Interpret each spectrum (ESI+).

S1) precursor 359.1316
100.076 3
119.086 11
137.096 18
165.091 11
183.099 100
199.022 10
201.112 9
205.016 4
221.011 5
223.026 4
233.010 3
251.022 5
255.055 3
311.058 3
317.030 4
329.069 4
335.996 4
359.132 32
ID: Likely formula C14H24O9 ([M+Na]+, ion C14H24NaO9+). Estimated probability 0.94. Energy setting: 20.

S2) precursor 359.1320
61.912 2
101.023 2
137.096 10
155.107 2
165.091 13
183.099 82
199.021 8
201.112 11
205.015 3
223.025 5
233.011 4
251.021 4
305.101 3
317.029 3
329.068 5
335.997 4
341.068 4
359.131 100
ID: Peaks explained: 201.112 C10H17O4+, 199.021 C6H8NaO6+, 183.099 C8H16NaO3+, 165.091 C10H13O2+, 137.096 C9H13O+. Likely formula C14H24O9 ([M+Na]+, ion C14H24NaO9+). Estimated probability 0.92. Energy setting: 15.

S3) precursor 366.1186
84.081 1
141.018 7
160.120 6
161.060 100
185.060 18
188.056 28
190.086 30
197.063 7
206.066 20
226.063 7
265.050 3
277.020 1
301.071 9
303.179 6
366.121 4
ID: Fragment formulas: 206.066 C7H12NO6+, 190.086 C11H12NO2+, 188.056 C7H10NO5+, 161.060 C10H9O2+. Ion formula probably C17H20NO8+. Estimated probability 0.71. Energy setting: 20.

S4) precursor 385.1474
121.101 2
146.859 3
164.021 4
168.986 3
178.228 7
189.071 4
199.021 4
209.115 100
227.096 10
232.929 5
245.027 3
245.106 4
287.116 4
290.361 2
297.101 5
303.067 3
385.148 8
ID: The ion is C16H26NaO9+. Another ion of the same compound would help confirm this. Estimated probability 0.96. Energy setting: 30.

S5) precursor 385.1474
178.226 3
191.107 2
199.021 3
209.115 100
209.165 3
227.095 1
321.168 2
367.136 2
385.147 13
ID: Likely formula C16H26O9 ([M+Na]+, ion C16H26NaO9+). Estimated probability 0.98. Energy setting: 25.

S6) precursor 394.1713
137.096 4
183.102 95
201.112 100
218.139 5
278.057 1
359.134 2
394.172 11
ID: Fragment formulas: 201.112 C10H17O4+, 183.102 C10H15O3+. Likely formula C16H24O10 ([M+NH4]+, ion C16H28NO10+). Estimated probability 0.97. Energy setting: 10.

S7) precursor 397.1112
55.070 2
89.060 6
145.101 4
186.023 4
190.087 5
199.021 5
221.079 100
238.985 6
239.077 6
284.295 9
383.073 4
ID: Likely formula C16H22O10 ([M+Na]+, ion C16H22NaO10+). Estimated probability 0.95. Energy setting: 40.

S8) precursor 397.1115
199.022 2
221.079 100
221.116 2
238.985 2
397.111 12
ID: Likely formula C16H22O10 ([M+Na]+, ion C16H22NaO10+). Estimated probability 0.99. Energy setting: 25.

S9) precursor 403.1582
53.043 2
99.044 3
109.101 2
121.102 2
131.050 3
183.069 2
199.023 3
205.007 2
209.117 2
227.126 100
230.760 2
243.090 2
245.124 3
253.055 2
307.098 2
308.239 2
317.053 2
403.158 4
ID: The ion is C16H28NaO10+. Estimated probability 0.98. Energy setting: 40.

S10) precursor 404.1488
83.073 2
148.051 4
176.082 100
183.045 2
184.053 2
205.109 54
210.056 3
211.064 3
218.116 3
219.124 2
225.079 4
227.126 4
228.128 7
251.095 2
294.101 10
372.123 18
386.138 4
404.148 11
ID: Likely formula C19H22ClN5O3 ([M+H]+, ion C19H23ClN5O3+). Estimated probability 0.95. Energy setting: 30.

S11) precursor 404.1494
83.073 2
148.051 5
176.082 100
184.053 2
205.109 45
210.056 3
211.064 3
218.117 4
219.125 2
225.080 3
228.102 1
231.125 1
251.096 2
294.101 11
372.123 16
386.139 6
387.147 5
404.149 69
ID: Assigned ions: 205.109 C10H13N4O+, 176.082 C9H10N3O+. Likely formula C19H22ClN5O3 ([M+H]+, ion C19H23ClN5O3+). Estimated probability 0.96. Energy setting: 25.

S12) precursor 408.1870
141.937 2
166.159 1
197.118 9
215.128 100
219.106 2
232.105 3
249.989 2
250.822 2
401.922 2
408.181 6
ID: Peaks explained: 215.128 C11H19O4+, 197.118 C11H17O3+. Likely formula C17H26O10 ([M+NH4]+, ion C17H30NO10+). Estimated probability 0.93. Energy setting: 10.

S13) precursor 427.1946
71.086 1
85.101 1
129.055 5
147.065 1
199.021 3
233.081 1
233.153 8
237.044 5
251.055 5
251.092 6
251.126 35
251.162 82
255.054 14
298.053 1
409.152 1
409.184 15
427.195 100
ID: Likely formula C19H32O9 ([M+Na]+, ion C19H32NaO9+). Estimated probability 0.91. Energy setting: 20.

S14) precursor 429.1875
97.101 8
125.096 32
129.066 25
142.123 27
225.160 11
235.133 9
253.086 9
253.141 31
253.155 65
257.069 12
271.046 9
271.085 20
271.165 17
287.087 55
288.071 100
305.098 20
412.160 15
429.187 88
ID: Ion formula probably C19H29N2O9+. Estimated probability 0.83. Energy setting: 20.

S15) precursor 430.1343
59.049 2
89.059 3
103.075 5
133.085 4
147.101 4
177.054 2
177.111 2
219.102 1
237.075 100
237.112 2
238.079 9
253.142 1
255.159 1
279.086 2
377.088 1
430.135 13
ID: Likely formula C18H20O11 ([M+NH4]+, ion C18H24NO11+). Estimated probability 0.93. Energy setting: 10.

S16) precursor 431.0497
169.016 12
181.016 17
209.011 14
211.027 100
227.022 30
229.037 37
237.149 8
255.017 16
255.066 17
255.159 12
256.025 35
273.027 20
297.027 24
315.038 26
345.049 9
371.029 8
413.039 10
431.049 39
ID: Level 4: C15H7FN8O7 | [M+H]+. Energy setting: 25.

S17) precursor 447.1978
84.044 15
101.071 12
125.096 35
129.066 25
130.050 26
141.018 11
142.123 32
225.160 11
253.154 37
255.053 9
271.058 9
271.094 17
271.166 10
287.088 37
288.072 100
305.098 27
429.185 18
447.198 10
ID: The ion is C19H31N2O10+. Class: Carboxylic acids and derivatives. Estimated probability 0.99. Energy setting: 25.

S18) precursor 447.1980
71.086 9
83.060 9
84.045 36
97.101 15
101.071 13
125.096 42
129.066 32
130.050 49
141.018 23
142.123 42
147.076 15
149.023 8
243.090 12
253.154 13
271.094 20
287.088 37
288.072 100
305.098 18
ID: Assigned ions: 288.072 C11H14NO8+, 130.050 C5H8NO3+, 125.096 C8H13O+. The ion is C19H31N2O10+. Class: Carboxylic acids and derivatives. Estimated probability 0.99. Energy setting: 30.

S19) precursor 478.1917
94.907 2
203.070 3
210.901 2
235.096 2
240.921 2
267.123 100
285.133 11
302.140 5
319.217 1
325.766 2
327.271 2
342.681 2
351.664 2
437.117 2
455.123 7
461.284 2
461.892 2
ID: Peaks explained: 285.133 C14H21O6+, 267.123 C14H19O5+. Likely formula C20H28O12 ([M+NH4]+, ion C20H32NO12+). Estimated probability 0.96. Energy setting: 15.

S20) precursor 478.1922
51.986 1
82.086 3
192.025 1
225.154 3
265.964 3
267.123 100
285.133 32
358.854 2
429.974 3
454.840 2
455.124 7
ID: Likely formula C20H28O12 ([M+NH4]+, ion C20H32NO12+). Estimated probability 0.96. Energy setting: 10.

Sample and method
Source given for the study: Homo sapiens
Data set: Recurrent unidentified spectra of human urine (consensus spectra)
